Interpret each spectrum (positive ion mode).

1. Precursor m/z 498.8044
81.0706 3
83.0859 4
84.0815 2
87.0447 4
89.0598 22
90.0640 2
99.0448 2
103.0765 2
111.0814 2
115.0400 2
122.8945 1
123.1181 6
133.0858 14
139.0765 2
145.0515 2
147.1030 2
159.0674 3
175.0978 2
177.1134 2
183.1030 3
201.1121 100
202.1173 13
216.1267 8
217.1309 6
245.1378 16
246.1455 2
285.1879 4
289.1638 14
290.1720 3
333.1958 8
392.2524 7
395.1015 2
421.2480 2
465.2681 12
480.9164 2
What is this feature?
Not annotated. Eluted at 3.7 min.

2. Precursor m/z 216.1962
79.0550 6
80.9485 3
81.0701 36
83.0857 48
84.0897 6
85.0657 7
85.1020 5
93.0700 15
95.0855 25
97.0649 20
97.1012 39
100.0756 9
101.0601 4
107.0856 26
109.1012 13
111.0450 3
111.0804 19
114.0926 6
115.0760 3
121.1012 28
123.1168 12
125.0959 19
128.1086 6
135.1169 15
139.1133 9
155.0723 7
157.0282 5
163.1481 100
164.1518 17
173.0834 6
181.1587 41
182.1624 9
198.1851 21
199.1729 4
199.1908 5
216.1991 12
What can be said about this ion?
Composition C12H26NO2+; not identified further. Eluted at 4.0 min.
Annotated peaks: 79.0550 = C6H7+; 81.0701 = C6H9+; 83.0857 = C6H11+; 85.0657 = C5H9O+; 85.1020 = C6H13+; 93.0700 = C7H9+; 95.0855 = C7H11+; 97.0649 = C6H9O+; 97.1012 = C7H13+; 100.0756 = C5H10NO+; 107.0856 = C8H11+; 109.1012 = C8H13+; 111.0804 = C7H11O+; 163.1481 = C12H19+ (loss of 2 H2O + NH3); 181.1587 = C12H21O+ (loss of H2O + NH3); 198.1851 = C12H24NO+ (loss of H2O)

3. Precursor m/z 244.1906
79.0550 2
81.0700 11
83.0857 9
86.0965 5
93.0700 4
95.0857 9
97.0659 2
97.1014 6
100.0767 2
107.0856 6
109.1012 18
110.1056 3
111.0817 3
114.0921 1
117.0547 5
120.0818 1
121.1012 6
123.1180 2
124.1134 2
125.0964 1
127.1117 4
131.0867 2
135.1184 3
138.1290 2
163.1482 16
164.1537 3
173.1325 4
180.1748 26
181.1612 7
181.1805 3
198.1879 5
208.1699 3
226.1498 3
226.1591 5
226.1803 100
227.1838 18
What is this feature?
Likely formula C13H25NO3 ([M+H]+, ion C13H26NO3+). Eluted at 4.0 min.
Annotated peaks: 81.0700 = C6H9+; 83.0857 = C6H11+; 86.0965 = C5H12N+; 93.0700 = C7H9+; 95.0857 = C7H11+; 97.1014 = C7H13+; 107.0856 = C8H11+; 109.1012 = C8H13+; 117.0547 = C5H9O3+; 127.1117 = C8H15O+; 163.1482 = C12H19+ (loss of CH7NO3); 173.1325 = C13H17+ (loss of H9NO3); 180.1748 = C12H22N+ (loss of CH2O2 + H2O); 226.1803 = C13H24NO2+ (loss of H2O)

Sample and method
Organisms in the study include: Homo sapiens, Propionibacterium acnes
Mass spectrometer: Q Exactive
Preparation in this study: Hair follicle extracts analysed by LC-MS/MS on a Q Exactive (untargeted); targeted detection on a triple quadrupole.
Sample: material: hair follicle extract
Data set: hair follicles propimycin detection
